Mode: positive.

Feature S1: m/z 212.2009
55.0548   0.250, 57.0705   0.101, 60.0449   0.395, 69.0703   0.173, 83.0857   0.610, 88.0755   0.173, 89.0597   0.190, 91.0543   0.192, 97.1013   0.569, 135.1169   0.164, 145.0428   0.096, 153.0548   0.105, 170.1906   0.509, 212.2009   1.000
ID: Ion formula C13H26NO+; adduct and structure open. Observed at 6.8 min.
Peak formulas, by exact mass: 55.0548: C4H7+; 57.0705: C4H9+; 60.0449: C2H6NO+; 69.0703: C5H9+; 83.0857: C6H11+; 88.0755: C4H10NO+; 91.0543: C7H7+; 97.1013: C7H13+; 135.1169: C10H15+; 170.1906: C11H24N+; 212.2009: C13H26NO+ precursor

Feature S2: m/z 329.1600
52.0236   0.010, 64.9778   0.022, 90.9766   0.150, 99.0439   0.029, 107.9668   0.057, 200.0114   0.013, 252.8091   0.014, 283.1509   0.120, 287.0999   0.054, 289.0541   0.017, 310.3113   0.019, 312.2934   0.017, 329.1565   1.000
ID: Unassigned. Observed at 7.1 min.

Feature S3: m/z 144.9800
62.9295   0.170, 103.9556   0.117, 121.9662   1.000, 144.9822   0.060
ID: Unknown. Observed at 6.8 min.

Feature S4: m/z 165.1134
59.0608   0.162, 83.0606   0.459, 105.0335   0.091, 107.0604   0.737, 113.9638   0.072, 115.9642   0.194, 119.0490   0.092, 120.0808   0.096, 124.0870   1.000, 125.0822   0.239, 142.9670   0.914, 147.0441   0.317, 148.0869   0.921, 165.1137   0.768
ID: Ion formula C8H13N4+; adduct and structure open. Observed at 7.7 min.
Peak formulas, by exact mass: 59.0608: C2H7N2+; 83.0606: C4H7N2+; 107.0604: C6H7N2+; 124.0870: C6H10N3+; 125.0822: C5H9N4+; 148.0869: C8H10N3+; 165.1137: C8H13N4+ precursor

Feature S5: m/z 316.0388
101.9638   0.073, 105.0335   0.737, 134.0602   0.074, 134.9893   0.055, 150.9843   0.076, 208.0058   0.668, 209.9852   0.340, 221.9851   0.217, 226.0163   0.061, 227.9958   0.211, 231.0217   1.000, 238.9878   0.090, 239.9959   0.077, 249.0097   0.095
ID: Unknown. Observed at 8.0 min.

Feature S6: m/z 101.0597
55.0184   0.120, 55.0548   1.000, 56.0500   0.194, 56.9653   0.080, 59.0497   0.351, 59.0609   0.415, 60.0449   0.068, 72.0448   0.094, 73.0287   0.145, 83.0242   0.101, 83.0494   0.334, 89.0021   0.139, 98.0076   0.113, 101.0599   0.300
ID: Ion C5H9O2+, likely [M+H]+ of C5H8O2; structure open. Observed at 8.6 min.
Ranked candidates for C5H8O2 [M+H]+: 5-valerolactone, O=C1CCCCO1 (25%); pent-2-enoic acid, CCC=CC(=O)O (11%); 4-ethyloxetan-2-one, CCC1CC(=O)O1 (3%); Cyclobutanecarboxylic acid, O=C(O)C1CCC1 (3%); something else (58%)
Peak formulas, by exact mass: 55.0184: C3H3O+; 55.0548: C4H7+; 59.0497: C3H7O+; 73.0287: C3H5O2+; 83.0494: C5H7O+; 101.0599: C5H9O2+ precursor

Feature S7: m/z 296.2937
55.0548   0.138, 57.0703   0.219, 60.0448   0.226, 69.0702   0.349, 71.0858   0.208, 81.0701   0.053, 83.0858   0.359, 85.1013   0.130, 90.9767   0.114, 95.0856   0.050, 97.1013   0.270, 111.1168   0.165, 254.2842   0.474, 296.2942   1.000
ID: Ion formula C19H38NO+; adduct and structure open. Observed at 7.3 min.
Peak formulas, by exact mass: 55.0548: C4H7+; 57.0703: C4H9+; 60.0448: C2H6NO+; 69.0702: C5H9+; 71.0858: C5H11+; 81.0701: C6H9+; 83.0858: C6H11+; 85.1013: C6H13+; 95.0856: C7H11+; 97.1013: C7H13+; 111.1168: C8H15+; 254.2842: C17H36N+; 296.2942: C19H38NO+ precursor

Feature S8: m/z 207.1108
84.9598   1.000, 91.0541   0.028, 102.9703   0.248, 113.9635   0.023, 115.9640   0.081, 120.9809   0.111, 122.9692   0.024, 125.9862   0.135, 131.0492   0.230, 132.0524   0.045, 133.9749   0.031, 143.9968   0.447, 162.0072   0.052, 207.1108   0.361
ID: No annotation. Observed at 8.0 min.

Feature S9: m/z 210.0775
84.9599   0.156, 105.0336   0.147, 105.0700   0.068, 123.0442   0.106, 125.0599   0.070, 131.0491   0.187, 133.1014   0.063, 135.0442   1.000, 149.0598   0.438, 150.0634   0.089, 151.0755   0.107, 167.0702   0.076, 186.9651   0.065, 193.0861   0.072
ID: Ion formula C10H12NO4+; adduct and structure open. Observed at 8.2 min.
Peak formulas, by exact mass: 105.0336: C7H5O+; 105.0700: C8H9+; 123.0442: C7H7O2+; 125.0599: C7H9O2+; 131.0491: C9H7O+; 135.0442: C8H7O2+; 149.0598: C9H9O2+; 151.0755: C9H11O2+; 167.0702: C9H11O3+

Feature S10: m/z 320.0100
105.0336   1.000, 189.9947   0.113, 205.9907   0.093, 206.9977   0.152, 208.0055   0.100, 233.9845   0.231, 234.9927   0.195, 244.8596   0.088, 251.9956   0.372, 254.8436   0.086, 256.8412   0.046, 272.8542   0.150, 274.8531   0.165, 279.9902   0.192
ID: No annotation. Observed at 8.0 min.

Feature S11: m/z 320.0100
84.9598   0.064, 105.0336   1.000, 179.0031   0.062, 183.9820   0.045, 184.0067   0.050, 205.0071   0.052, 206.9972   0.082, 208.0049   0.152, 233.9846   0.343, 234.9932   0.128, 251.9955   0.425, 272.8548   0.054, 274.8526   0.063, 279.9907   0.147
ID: No annotation. Observed at 8.1 min.

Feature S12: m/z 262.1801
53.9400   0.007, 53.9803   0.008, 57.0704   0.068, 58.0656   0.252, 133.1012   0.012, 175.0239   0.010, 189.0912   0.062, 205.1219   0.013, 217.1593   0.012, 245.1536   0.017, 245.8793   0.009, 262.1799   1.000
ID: Ion formula C16H24NO2+; adduct and structure open. Observed at 6.8 min.
Peak formulas, by exact mass: 57.0704: C4H9+; 58.0656: C3H8N+; 133.1012: C10H13+; 189.0912: C12H13O2+; 205.1219: C13H17O2+; 217.1593: C15H21O+; 245.1536: C16H21O2+; 262.1799: C16H24NO2+ precursor

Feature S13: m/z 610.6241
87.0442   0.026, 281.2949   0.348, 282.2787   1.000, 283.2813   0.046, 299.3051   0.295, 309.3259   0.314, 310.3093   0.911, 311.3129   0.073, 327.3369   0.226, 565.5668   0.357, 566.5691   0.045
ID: Ion formula C38H80N3O2+; adduct and structure open. This ion alone may not settle the call. Observed at 7.2 min.
Peak formulas, by exact mass: 281.2949: C18H37N2+; 282.2787: C18H36NO+; 299.3051: C18H39N2O+; 309.3259: C20H41N2+; 310.3093: C20H40NO+; 327.3369: C20H43N2O+; 565.5668: C36H73N2O2+

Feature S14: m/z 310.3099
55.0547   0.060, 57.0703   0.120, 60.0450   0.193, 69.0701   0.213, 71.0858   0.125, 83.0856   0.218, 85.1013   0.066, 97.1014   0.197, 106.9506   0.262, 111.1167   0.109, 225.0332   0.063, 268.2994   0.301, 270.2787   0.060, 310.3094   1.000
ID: Ion formula C20H40NO+; adduct and structure open. May be an in-source fragment. Observed at 7.5 min.
Peak formulas, by exact mass: 55.0547: C4H7+; 57.0703: C4H9+; 60.0450: C2H6NO+; 69.0701: C5H9+; 71.0858: C5H11+; 83.0856: C6H11+; 85.1013: C6H13+; 97.1014: C7H13+; 111.1167: C8H15+; 268.2994: C18H38N+; 270.2787: C17H36NO+; 310.3094: C20H40NO+ precursor

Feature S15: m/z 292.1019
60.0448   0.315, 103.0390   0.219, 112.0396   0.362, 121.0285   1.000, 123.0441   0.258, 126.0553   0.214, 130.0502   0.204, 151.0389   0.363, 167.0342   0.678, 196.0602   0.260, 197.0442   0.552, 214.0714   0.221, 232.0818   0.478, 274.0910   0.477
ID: Ion formula C11H18NO8+; adduct and structure open. Observed at 8.6 min.
Peak formulas, by exact mass: 60.0448: C2H6NO+; 103.0390: C4H7O3+; 112.0396: C5H6NO2+; 121.0285: C7H5O2+; 123.0441: C7H7O2+; 126.0553: C6H8NO2+; 130.0502: C5H8NO3+; 151.0389: C8H7O3+; 167.0342: C8H7O4+; 196.0602: C9H10NO4+; 197.0442: C9H9O5+; 214.0714: C9H12NO5+; 232.0818: C9H14NO6+; 274.0910: C11H16NO7+

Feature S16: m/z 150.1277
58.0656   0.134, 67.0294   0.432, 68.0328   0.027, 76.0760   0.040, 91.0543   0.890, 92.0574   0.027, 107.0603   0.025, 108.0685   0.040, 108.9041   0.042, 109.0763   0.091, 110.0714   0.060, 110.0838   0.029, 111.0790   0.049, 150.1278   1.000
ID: Ion formula C10H16N+; adduct and structure open. Likely class: Benzene and substituted derivatives. Observed at 6.9 min.
Peak formulas, by exact mass: 58.0656: C3H8N+; 91.0543: C7H7+; 150.1278: C10H16N+ precursor

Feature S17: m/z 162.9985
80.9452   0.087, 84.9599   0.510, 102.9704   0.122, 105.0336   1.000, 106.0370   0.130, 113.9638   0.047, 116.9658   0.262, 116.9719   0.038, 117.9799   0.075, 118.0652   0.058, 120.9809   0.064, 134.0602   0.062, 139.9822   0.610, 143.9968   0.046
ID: No annotation. Observed at 8.5 min.

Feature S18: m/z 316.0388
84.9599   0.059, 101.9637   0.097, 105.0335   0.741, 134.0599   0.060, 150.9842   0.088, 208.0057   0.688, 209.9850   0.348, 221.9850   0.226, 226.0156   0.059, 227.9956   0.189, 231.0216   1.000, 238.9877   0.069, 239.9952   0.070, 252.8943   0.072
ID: Not annotated. Observed at 7.9 min.

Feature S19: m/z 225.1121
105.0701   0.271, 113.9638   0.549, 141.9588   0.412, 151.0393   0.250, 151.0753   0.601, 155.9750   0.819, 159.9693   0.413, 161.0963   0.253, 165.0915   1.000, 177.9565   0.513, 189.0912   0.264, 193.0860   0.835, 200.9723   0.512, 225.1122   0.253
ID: Ion formula C12H17O4+; adduct and structure open. Observed at 8.5 min.
Peak formulas, by exact mass: 105.0701: C8H9+; 151.0393: C8H7O3+; 151.0753: C9H11O2+; 161.0963: C11H13O+; 165.0915: C10H13O2+; 189.0912: C12H13O2+; 193.0860: C11H13O3+; 225.1122: C12H17O4+ precursor

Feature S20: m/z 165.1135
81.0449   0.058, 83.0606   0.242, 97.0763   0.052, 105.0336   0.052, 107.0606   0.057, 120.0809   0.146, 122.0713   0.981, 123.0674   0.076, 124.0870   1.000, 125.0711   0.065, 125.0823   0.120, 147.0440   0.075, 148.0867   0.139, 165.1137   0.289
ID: Ion formula C8H13N4+; adduct and structure open. Observed at 7.2 min.
Peak formulas, by exact mass: 81.0449: C4H5N2+; 83.0606: C4H7N2+; 97.0763: C5H9N2+; 107.0606: C6H7N2+; 122.0713: C6H8N3+; 123.0674: C5H7N4+; 124.0870: C6H10N3+; 125.0823: C5H9N4+; 148.0867: C8H10N3+; 165.1137: C8H13N4+ precursor

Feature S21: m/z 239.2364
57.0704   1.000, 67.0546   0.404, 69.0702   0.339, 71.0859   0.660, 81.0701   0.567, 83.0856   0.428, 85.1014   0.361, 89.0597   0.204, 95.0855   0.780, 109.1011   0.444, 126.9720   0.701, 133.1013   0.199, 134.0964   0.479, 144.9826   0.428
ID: Ion formula C16H31O+; adduct and structure open. Likely class: Fatty Acyls. Observed at 8.6 min.
Peak formulas, by exact mass: 57.0704: C4H9+; 67.0546: C5H7+; 69.0702: C5H9+; 71.0859: C5H11+; 81.0701: C6H9+; 83.0856: C6H11+; 85.1014: C6H13+; 95.0855: C7H11+; 109.1011: C8H13+

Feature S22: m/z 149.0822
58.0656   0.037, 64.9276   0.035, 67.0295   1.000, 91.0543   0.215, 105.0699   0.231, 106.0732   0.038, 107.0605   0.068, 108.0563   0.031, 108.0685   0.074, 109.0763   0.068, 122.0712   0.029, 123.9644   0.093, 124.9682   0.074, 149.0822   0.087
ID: Ion formula C7H9N4+; adduct and structure open. Observed at 6.7 min.
Ranked candidates for C7H8N4 [M+H]+: (2,6-dimethylpyrimidin-4-yl)cyanamide, Cc1cc(NC#N)nc(C)n1 (44%); (4,6-Dimethylpyrimidin-2-yl)cyanamide, Cc1cc(C)nc(NC#N)n1 (12%); 5,7-dimethyl-[1,2,4]triazolo[1,5-a]pyrimidine, Cc1cc(C)n2ncnc2n1 (9%); something else (35%)
Peak formulas, by exact mass: 67.0295: C3H3N2+; 107.0605: C6H7N2+; 109.0763: C6H9N2+; 149.0822: C7H9N4+ precursor

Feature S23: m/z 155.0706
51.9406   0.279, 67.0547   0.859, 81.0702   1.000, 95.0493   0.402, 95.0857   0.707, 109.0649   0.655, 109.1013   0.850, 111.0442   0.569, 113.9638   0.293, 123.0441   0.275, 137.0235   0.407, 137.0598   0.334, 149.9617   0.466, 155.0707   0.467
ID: Ion formula C8H11O3+; adduct and structure open. Observed at 8.5 min.
Peak formulas, by exact mass: 67.0547: C5H7+; 81.0702: C6H9+; 95.0493: C6H7O+; 109.0649: C7H9O+; 111.0442: C6H7O2+; 123.0441: C7H7O2+; 137.0598: C8H9O2+; 155.0707: C8H11O3+ precursor

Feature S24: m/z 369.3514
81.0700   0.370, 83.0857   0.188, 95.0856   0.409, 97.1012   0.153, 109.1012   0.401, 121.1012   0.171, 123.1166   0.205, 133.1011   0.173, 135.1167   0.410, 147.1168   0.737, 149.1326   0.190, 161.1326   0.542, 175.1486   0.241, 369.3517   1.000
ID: Ion formula C27H45+; adduct and structure open. Likely class: Steroids and steroid derivatives. Observed at 7.4 min.
Peak formulas, by exact mass: 81.0700: C6H9+; 83.0857: C6H11+; 95.0856: C7H11+; 97.1012: C7H13+; 109.1012: C8H13+; 121.1012: C9H13+; 123.1166: C9H15+; 133.1011: C10H13+; 135.1167: C10H15+; 147.1168: C11H15+; 149.1326: C11H17+; 161.1326: C12H17+; 175.1486: C13H19+; 369.3517: C27H45+ precursor

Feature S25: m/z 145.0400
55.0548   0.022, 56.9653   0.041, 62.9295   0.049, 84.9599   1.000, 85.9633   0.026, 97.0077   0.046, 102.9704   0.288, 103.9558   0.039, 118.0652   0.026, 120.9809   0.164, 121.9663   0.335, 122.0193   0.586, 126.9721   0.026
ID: Not annotated. Observed at 8.3 min.

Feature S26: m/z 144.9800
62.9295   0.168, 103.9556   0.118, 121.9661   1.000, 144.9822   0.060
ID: No annotation. Observed at 7.0 min.

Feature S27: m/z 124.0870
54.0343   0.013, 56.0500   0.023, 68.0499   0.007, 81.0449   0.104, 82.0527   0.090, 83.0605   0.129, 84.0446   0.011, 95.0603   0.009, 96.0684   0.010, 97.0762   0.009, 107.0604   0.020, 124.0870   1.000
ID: Ion formula C6H10N3+; adduct and structure open. Observed at 6.7 min.
Peak formulas, by exact mass: 54.0343: C3H4N+; 56.0500: C3H6N+; 68.0499: C4H6N+; 81.0449: C4H5N2+; 83.0605: C4H7N2+; 95.0603: C5H7N2+; 97.0762: C5H9N2+; 107.0604: C6H7N2+; 124.0870: C6H10N3+ precursor

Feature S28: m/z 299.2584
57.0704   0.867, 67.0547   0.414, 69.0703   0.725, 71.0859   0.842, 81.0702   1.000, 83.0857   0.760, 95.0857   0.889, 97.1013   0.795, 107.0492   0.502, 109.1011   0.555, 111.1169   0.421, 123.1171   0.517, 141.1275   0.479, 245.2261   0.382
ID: Ion formula C18H35O3+; adduct and structure open. Likely class: Fatty Acyls. Observed at 8.6 min.
Peak formulas, by exact mass: 57.0704: C4H9+; 67.0547: C5H7+; 69.0703: C5H9+; 71.0859: C5H11+; 81.0702: C6H9+; 83.0857: C6H11+; 95.0857: C7H11+; 97.1013: C7H13+; 107.0492: C7H7O+; 109.1011: C8H13+; 111.1169: C8H15+; 123.1171: C9H15+; 141.1275: C9H17O+; 245.2261: C18H29+

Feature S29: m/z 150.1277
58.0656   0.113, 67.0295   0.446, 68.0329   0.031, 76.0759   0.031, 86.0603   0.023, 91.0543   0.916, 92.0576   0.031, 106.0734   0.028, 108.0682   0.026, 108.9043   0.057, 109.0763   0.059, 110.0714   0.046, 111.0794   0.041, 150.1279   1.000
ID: Ion formula C10H16N+; adduct and structure open. Likely class: Benzene and substituted derivatives. Observed at 7.5 min.
Peak formulas, by exact mass: 58.0656: C3H8N+; 91.0543: C7H7+; 150.1279: C10H16N+ precursor

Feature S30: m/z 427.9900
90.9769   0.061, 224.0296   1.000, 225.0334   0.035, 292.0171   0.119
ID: Unassigned. Observed at 7.2 min.

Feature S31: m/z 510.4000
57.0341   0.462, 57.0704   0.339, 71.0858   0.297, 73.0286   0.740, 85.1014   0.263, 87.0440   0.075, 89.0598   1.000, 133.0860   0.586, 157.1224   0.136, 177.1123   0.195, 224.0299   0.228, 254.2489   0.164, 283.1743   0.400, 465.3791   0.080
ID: Ion C26H56NO8+, likely [M+NH4]+ of C26H52O8; structure open. Observed at 7.2 min.
Ranked candidates for C26H52O8 [M+NH4]+: CCCCCCCCCCCCCC(=O)OCCOCCOCCOCCOCCOCCO (30%); something else (70%)
Peak formulas, by exact mass: 57.0341: C3H5O+; 57.0704: C4H9+; 71.0858: C5H11+; 73.0286: C3H5O2+; 85.1014: C6H13+; 87.0440: C4H7O2+; 89.0598: C4H9O2+; 133.0860: C6H13O3+; 157.1224: C9H17O2+; 177.1123: C8H17O4+; 254.2489: C16H32NO+; 283.1743: C12H27O7+; 465.3791: C25H53O7+

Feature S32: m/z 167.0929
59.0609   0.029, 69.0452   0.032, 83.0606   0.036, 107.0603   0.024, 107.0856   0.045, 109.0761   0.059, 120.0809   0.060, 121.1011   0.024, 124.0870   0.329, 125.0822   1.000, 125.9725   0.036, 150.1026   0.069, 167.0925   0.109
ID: Ion formula C7H11N4O+; adduct and structure open. Observed at 6.6 min.
Peak formulas, by exact mass: 109.0761: C6H9N2+; 124.0870: C6H10N3+; 125.0822: C5H9N4+; 167.0925: C7H11N4O+ precursor

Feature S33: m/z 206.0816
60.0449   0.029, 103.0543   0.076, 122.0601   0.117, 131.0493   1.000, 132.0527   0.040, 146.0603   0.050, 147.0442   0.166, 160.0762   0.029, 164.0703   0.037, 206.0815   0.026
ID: Ion C11H12NO3+, likely [M+H]+ of C11H11NO3; structure open. Observed at 8.6 min.
Peak formulas, by exact mass: 103.0543: C8H7+; 122.0601: C7H8NO+; 131.0493: C9H7O+; 146.0603: C9H8NO+; 147.0442: C9H7O2+; 206.0815: C11H12NO3+ precursor

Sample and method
Species: Homo sapiens
Mass spectrometer: Q Exactive
Preparation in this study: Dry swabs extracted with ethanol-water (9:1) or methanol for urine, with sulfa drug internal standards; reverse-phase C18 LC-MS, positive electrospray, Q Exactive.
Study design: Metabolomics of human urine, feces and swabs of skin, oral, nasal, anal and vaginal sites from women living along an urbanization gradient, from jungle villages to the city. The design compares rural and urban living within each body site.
Sample metadata: extract: methanol; method: C18 positive ESI, Q Exactive; clinical group: healthy; material: urine
Dataset: Amerindians UrbanizationGradient
